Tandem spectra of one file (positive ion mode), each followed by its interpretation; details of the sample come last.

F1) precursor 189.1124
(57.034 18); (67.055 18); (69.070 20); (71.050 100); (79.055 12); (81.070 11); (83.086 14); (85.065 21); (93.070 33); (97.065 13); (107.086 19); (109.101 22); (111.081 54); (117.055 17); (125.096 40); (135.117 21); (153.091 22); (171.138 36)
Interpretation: Ion C9H17O4+, likely [M+H]+ of C9H16O4; structure open. Confidence 0.74. Retention 1.4 min.
Annotated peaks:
  m/z 57.034 C3H5O+
  m/z 67.055 C5H7+
  m/z 69.070 C5H9+
  m/z 71.050 C4H7O+
  m/z 79.055 C6H7+
  m/z 81.070 C6H9+
  m/z 83.086 C6H11+
  m/z 85.065 C5H9O+
  m/z 93.070 C7H9+ (loss of C2H8O4)
  m/z 97.065 C6H9O+ (loss of C3H8O3)
  m/z 107.086 C8H11+ (loss of CH6O4)
  m/z 109.101 C8H13+ (loss of CH4O4)
  m/z 111.081 C7H11O+ (loss of C2H6O3)
  m/z 117.055 C5H9O3+ (loss of C4H8O)
  m/z 125.096 C8H13O+ (loss of CH2O2 + H2O)
  m/z 153.091 C9H13O2+ (loss of 2 H2O)

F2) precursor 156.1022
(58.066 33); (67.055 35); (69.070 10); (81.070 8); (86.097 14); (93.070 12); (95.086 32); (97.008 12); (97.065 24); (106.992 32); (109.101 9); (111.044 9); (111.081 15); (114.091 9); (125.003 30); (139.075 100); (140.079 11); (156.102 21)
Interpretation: Ion formula C8H14NO2+; adduct and structure open. Confidence 0.98. Retention 1.4 min.
Annotated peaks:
  m/z 58.066 C3H8N+ (loss of C5H6O2)
  m/z 67.055 C5H7+ (loss of C3H7NO2)
  m/z 69.070 C5H9+ (loss of C3H5NO2)
  m/z 81.070 C6H9+ (loss of C2H5NO2)
  m/z 86.097 C5H12N+ (loss of C3H2O2)
  m/z 93.070 C7H9+ (loss of CH5NO2)
  m/z 95.086 C7H11+ (loss of CH3NO2)
  m/z 97.065 C6H9O+ (loss of C2H5NO)
  m/z 111.044 C6H7O2+ (loss of C2H7N)
  m/z 111.081 C7H11O+ (loss of CH3NO)
  m/z 114.091 C6H12NO+ (loss of C2H2O)
  m/z 139.075 C8H11O2+ (loss of NH3)
  m/z 156.102 C8H14NO2+ (precursor)

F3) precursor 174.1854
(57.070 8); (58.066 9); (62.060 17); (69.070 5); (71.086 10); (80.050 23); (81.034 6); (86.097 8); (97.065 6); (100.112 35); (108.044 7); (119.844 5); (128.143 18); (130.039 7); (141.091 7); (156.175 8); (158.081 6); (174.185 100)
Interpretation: Ion C10H24NO+, likely [M+H]+ of C10H23NO; structure open. Confidence 0.90. Retention 2.8 min.
Annotated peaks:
  m/z 57.070 C4H9+
  m/z 58.066 C3H8N+
  m/z 62.060 C2H8NO+
  m/z 69.070 C5H9+
  m/z 71.086 C5H11+
  m/z 86.097 C5H12N+ (loss of C5H12O)
  m/z 100.112 C6H14N+ (loss of C4H10O)
  m/z 128.143 C8H18N+ (loss of C2H6O)
  m/z 156.175 C10H22N+ (loss of H2O)
  m/z 174.185 C10H24NO+ (precursor)

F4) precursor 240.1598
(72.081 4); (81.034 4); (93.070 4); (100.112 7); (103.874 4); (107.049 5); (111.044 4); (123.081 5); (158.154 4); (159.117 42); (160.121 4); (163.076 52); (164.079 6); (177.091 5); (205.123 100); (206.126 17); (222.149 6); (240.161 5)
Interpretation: Ion formula C13H22NO3+; adduct and structure open. Confidence 1.00. Retention 3.2 min.
Annotated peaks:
  m/z 81.034 C5H5O+
  m/z 93.070 C7H9+
  m/z 107.049 C7H7O+
  m/z 111.044 C6H7O2+
  m/z 123.081 C8H11O+
  m/z 158.154 C9H20NO+ (loss of C4H2O2)
  m/z 159.117 C12H15+ (loss of CH7NO3)
  m/z 163.076 C10H11O2+ (loss of C3H11NO)
  m/z 177.091 C11H13O2+ (loss of C2H9NO)
  m/z 205.123 C13H17O2+ (loss of H2O + NH3)
  m/z 222.149 C13H20NO2+ (loss of H2O)
  m/z 240.161 C13H22NO3+ (precursor)

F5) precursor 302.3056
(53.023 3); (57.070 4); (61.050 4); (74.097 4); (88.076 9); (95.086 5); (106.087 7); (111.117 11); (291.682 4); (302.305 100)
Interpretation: Ion formula C18H40NO2+; adduct and structure open. Confidence 1.00. Retention 4.7 min.
Annotated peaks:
  m/z 57.070 C4H9+
  m/z 95.086 C7H11+
  m/z 111.117 C8H15+
  m/z 302.305 C18H40NO2+ (precursor)

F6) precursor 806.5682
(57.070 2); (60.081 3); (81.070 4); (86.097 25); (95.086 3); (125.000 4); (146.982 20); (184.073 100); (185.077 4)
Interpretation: [M+H]+ of PC 38:6, C46H80NO8P. Confidence 0.95. Retention 6.7 min.
Annotated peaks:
  m/z 86.097 C5H12N+
  m/z 184.073 C5H15NO4P+

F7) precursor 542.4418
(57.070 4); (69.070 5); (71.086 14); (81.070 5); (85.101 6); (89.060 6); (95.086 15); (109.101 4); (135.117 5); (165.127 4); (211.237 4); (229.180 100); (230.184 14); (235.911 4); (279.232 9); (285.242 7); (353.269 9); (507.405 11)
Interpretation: Ion formula C31H60NO6+; adduct and structure open. Confidence 0.99. Retention 7.2 min.
Annotated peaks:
  m/z 69.070 C5H9+
  m/z 71.086 C5H11+
  m/z 81.070 C6H9+
  m/z 85.101 C6H13+
  m/z 95.086 C7H11+
  m/z 109.101 C8H13+
  m/z 135.117 C10H15+
  m/z 165.127 C11H17O+
  m/z 229.180 C13H25O3+
  m/z 279.232 C18H31O2+
  m/z 285.242 C17H33O3+
  m/z 353.269 C21H37O4+
  m/z 507.405 C31H55O5+ (loss of H2O + NH3)

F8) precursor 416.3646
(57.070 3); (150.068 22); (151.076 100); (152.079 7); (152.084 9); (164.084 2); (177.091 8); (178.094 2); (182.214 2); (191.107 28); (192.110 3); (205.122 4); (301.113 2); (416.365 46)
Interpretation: Unassigned. Retention 8.1 min.

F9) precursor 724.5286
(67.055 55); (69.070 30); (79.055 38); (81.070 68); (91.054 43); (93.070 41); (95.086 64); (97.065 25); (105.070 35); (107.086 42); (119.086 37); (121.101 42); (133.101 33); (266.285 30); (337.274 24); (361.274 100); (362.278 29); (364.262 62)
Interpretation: Ion formula C41H75NO7P+; adduct and structure open. Confidence 1.00. Retention 8.2 min.
Annotated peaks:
  m/z 67.055 C5H7+
  m/z 69.070 C5H9+
  m/z 79.055 C6H7+
  m/z 81.070 C6H9+
  m/z 91.054 C7H7+
  m/z 93.070 C7H9+
  m/z 95.086 C7H11+
  m/z 97.065 C6H9O+
  m/z 105.070 C8H9+
  m/z 107.086 C8H11+
  m/z 119.086 C9H11+
  m/z 121.101 C9H13+
  m/z 133.101 C10H13+
  m/z 266.285 C18H36N+
  m/z 337.274 C21H37O3+
  m/z 361.274 C23H37O3+
  m/z 364.262 C18H39NO4P+

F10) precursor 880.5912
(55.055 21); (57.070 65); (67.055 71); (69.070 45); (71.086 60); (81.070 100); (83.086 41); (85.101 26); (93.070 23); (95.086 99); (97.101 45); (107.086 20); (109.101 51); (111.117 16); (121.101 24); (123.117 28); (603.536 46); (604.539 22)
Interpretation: Level 3: PI 36:2 | C45H83O13P | [M+NH4]+. Retention 8.2 min.
Annotated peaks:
  m/z 55.055 C4H7+
  m/z 57.070 C4H9+
  m/z 67.055 C5H7+
  m/z 69.070 C5H9+
  m/z 71.086 C5H11+
  m/z 81.070 C6H9+
  m/z 83.086 C6H11+
  m/z 85.101 C6H13+
  m/z 93.070 C7H9+
  m/z 95.086 C7H11+
  m/z 97.101 C7H13+
  m/z 107.086 C8H11+
  m/z 109.101 C8H13+
  m/z 111.117 C8H15+
  m/z 121.101 C9H13+
  m/z 123.117 C9H15+
  m/z 603.536 C39H71O4+

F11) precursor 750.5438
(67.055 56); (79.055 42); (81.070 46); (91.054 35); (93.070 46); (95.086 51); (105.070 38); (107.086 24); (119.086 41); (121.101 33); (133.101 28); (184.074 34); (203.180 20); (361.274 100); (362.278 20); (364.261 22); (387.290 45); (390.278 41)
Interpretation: Ion formula C43H77NO7P+; adduct and structure open. Confidence 0.96. Retention 8.2 min.
Annotated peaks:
  m/z 67.055 C5H7+
  m/z 79.055 C6H7+
  m/z 81.070 C6H9+
  m/z 91.054 C7H7+
  m/z 93.070 C7H9+
  m/z 95.086 C7H11+
  m/z 105.070 C8H9+
  m/z 107.086 C8H11+
  m/z 119.086 C9H11+
  m/z 121.101 C9H13+
  m/z 133.101 C10H13+
  m/z 184.074 C5H15NO4P+
  m/z 203.180 C15H23+
  m/z 361.274 C23H37O3+
  m/z 364.261 C18H39NO4P+
  m/z 387.290 C25H39O3+
  m/z 390.278 C20H41NO4P+

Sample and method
Source: Homo sapiens
MS platform: Q Exactive
Study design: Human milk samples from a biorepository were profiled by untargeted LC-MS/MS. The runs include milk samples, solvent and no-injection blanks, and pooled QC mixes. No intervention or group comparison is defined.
Material: human milk
MassIVE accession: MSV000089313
